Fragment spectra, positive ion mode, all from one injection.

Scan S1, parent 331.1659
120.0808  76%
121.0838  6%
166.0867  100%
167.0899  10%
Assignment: Composition C18H23N2O4+; not identified further. Class: Carboxylic acids and derivatives. Retention 0.6 min.
Peaks: 120.0808: C8H10N+; 166.0867: C9H12NO2+

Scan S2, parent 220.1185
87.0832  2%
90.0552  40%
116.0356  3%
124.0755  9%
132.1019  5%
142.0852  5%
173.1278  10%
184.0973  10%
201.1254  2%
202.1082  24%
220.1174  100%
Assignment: Formula C9H17NO5, ion [M+H]+. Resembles pantothenic acid (CC(C)(CO)C(O)C(=O)NCCC(=O)O) but not peak for peak; possibly an isomer. Belongs to Organooxygen compounds. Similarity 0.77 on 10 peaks. Retention 0.7 min.
Peaks: 90.0552: C3H8NO2+; 124.0755: C7H10NO+; 184.0973: C9H14NO3+; 202.1082: C9H16NO4+; 220.1174: C9H18NO5+ precursor

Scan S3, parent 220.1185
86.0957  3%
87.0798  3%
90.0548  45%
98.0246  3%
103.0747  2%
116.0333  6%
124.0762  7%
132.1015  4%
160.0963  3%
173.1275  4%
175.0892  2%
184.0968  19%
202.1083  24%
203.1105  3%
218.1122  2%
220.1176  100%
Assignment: C9H17NO5, [M+H]+: pantothenic acid or an isomer (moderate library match). CC(C)(CO)C(O)C(=O)NCCC(=O)O. Compound class: Organic oxygen compounds / Organooxygen compounds. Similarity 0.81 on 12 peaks. Retention 0.8 min.
Peaks: 87.0798: C5H11O+; 90.0548: C3H8NO2+; 98.0246: C4H4NO2+; 103.0747: C5H11O2+; 116.0333: C4H6NO3+; 124.0762: C7H10NO+; 160.0963: C7H14NO3+; 184.0968: C9H14NO3+; 202.1083: C9H16NO4+; 220.1176: C9H18NO5+ precursor

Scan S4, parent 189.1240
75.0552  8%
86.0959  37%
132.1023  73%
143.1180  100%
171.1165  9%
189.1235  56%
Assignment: Likely formula C8H16N2O3 ([M+H]+, ion C8H17N2O3+). Class: Carboxylic acids and derivatives. Retention 0.8 min.
Peaks: 75.0552: C2H7N2O+; 86.0959: C5H12N+; 132.1023: C6H14NO2+; 143.1180: C7H15N2O+; 189.1235: C8H17N2O3+ precursor
Structure candidates for C8H16N2O3 [M+H]+, most likely first: Gly-Ile, CCC(C)C(NC(=O)CN)C(=O)O (0.15); Gly-Leu, CC(C)CC(NC(=O)CN)C(=O)O (0.12); not listed (0.73)

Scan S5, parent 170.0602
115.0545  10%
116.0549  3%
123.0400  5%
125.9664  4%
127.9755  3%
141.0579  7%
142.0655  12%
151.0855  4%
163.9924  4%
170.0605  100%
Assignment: Likely formula C11H7NO ([M+H]+, ion C11H8NO+). Retention 1.3 min.
Peaks: 115.0545: C9H7+; 141.0579: C10H7N+•; 142.0655: C10H8N+; 170.0605: C11H8NO+ precursor

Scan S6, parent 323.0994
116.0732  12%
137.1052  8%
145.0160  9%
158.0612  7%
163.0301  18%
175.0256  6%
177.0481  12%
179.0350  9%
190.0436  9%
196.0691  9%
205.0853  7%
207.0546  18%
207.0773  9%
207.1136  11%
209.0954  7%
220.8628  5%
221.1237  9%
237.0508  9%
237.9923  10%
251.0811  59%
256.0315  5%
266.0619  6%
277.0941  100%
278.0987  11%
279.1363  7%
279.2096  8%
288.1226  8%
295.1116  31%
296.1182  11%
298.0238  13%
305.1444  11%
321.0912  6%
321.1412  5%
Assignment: Unassigned. Retention 1.5 min.

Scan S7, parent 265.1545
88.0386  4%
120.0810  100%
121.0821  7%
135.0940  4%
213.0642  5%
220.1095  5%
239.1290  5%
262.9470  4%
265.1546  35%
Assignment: Likely formula C14H20N2O3 ([M+H]+, ion C14H21N2O3+). Class: Carboxylic acids and derivatives. Retention 2.0 min.
Peaks: 88.0386: C3H6NO2+; 120.0810: C8H10N+; 265.1546: C14H21N2O3+ precursor

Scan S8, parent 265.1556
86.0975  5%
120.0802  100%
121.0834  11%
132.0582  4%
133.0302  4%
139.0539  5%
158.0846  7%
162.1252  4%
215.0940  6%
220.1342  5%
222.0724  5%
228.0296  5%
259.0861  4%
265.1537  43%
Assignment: Likely formula C14H20N2O3 ([M+H]+, ion C14H21N2O3+). Class: Carboxylic acids and derivatives. Retention 2.0 min.
Peaks: 120.0802: C8H10N+; 139.0539: C11H7+; 220.1342: C13H18NO2+; 265.1537: C14H21N2O3+ precursor

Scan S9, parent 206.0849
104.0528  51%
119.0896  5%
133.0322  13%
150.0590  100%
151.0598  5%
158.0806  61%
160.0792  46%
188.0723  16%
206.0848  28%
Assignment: C8H15NO3S, [M+H]+: CCC(=O)NC(CCSC)C(=O)O or an isomer (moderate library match). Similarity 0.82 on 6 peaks. Retention 2.1 min.
Peaks: 104.0528: C4H10NS+; 133.0322: C5H9O2S+; 150.0590: C5H12NO2S+; 158.0806: C7H12NO3+; 160.0792: C7H14NOS+; 206.0848: C8H16NO3S+ precursor

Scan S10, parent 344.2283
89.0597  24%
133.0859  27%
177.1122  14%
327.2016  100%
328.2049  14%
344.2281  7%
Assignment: heptaethylene glycol, OCCOCCOCCOCCOCCOCCOCCO; C14H30O8, [M+NH4]+. No standard was run. Class: Organooxygen compounds. Retention 2.2 min.
Peaks: 89.0597: C4H9O2+ (piece *CCOCCO); 133.0859: C6H13O3+ (piece *CCOCCOCCO); 177.1122: C8H17O4+ (piece *CCOCCOCCOCCO); 327.2016: C14H31O8+; 344.2281: C14H34NO8+ precursor
Structure candidates for C14H30O8 [M+NH4]+, most likely first: heptaethylene glycol, OCCOCCOCCOCCOCCOCCOCCO (0.97); not listed (0.03)

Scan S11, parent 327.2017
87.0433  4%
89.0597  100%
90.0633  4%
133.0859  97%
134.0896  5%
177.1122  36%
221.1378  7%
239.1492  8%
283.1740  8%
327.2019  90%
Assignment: Composition C14H31O8+; not identified further. Class: Organooxygen compounds. Retention 2.2 min.
Peaks: 87.0433: C4H7O2+; 89.0597: C4H9O2+; 133.0859: C6H13O3+; 177.1122: C8H17O4+; 221.1378: C10H21O5+; 239.1492: C10H23O6+; 283.1740: C12H27O7+; 327.2019: C14H31O8+ precursor

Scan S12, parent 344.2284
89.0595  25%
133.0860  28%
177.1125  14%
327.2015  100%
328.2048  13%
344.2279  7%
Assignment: heptaethylene glycol, OCCOCCOCCOCCOCCOCCOCCO; C14H30O8, [M+NH4]+. No standard was run. Class: Organooxygen compounds. Retention 2.3 min.
Peaks: 89.0595: C4H9O2+ (piece *CCOCCO); 133.0860: C6H13O3+ (piece *CCOCCOCCO); 177.1125: C8H17O4+ (piece *CCOCCOCCOCCO); 327.2015: C14H31O8+; 344.2279: C14H34NO8+ precursor
Structure candidates for C14H30O8 [M+NH4]+, most likely first: heptaethylene glycol, OCCOCCOCCOCCOCCOCCOCCO (0.97); not listed (0.03)

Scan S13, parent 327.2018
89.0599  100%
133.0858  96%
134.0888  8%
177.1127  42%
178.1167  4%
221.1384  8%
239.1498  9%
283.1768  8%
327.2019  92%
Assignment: Composition C14H31O8+; not identified further. Class: Organooxygen compounds. Retention 2.3 min.
Peaks: 89.0599: C4H9O2+; 133.0858: C6H13O3+; 177.1127: C8H17O4+; 221.1384: C10H21O5+; 239.1498: C10H23O6+; 327.2019: C14H31O8+ precursor

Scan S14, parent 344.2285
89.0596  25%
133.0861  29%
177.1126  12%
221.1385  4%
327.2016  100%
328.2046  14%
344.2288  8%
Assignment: heptaethylene glycol, OCCOCCOCCOCCOCCOCCOCCO; C14H30O8, [M+NH4]+. No standard was run. Class: Organooxygen compounds. Retention 2.3 min.
Peaks: 89.0596: C4H9O2+ (piece *CCOCCO); 133.0861: C6H13O3+ (piece *CCOCCOCCO); 177.1126: C8H17O4+ (piece *CCOCCOCCOCCO); 327.2016: C14H31O8+; 344.2288: C14H34NO8+ precursor
Structure candidates for C14H30O8 [M+NH4]+, most likely first: heptaethylene glycol, OCCOCCOCCOCCOCCOCCOCCO (0.97); not listed (0.03)

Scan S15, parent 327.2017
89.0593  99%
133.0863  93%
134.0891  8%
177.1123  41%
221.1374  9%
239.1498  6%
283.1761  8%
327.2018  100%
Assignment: Composition C14H31O8+; not identified further. Class: Organooxygen compounds. Retention 2.3 min.
Peaks: 89.0593: C4H9O2+; 133.0863: C6H13O3+; 177.1123: C8H17O4+; 221.1374: C10H21O5+; 239.1498: C10H23O6+; 283.1761: C12H27O7+; 327.2018: C14H31O8+ precursor

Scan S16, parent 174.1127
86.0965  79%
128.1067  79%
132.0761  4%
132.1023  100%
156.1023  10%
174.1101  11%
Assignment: Neutral formula C8H15NO3 ([M+H]+); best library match N-acetyl-l-leucine, SMILES CC(=O)NC(CC(C)C)C(=O)O. Stereochemistry is not determined. (Organic acids and derivatives > Carboxylic acids and derivatives). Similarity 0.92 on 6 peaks. Retention 2.4 min.
Peaks: 86.0965: C5H12N+; 128.1067: C7H14NO+; 132.1023: C6H14NO2+; 156.1023: C8H14NO2+

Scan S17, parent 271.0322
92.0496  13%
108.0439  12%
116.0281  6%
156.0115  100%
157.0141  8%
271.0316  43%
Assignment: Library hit: sulfamethizole; C9H10N4O2S2; [M+H]+; Cc1nnc(NS(=O)(=O)c2ccc(N)cc2)s1. Belongs to Benzene and substituted derivatives. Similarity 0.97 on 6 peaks. Retention 2.4 min.
Peaks: 92.0496: C6H6N+ (piece *c1ccc(N)cc1); 108.0439: C6H6NO+; 116.0281: C3H6N3S+; 156.0115: C6H6NO2S+ (piece *S(=O)(=O)c1ccc(N)cc1); 271.0316: C9H11N4O2S2+ precursor

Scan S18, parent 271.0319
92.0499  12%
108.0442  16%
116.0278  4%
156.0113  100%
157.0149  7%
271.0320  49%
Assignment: [M+H]+, C9H10N4O2S2, S(=O)(=O)(Nc1nnc(C)s1)c1ccc(N)cc1, sulfamethizole [level 2]. Class: Benzenoids > Benzene and substituted derivatives. Retention 2.4 min.
Peaks: 92.0499: C6H6N+ (piece *c1ccc(N)cc1); 108.0442: C6H6NO+; 116.0278: C3H6N3S+; 156.0113: C6H6NO2S+ (piece *S(=O)(=O)c1ccc(N)cc1); 271.0320: C9H11N4O2S2+ precursor

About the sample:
Organism: Homo sapiens
Instrument: maXis
Study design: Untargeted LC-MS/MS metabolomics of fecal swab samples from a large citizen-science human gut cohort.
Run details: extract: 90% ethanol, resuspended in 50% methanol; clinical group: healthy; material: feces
Title: AmericanGut3K dataset
MassIVE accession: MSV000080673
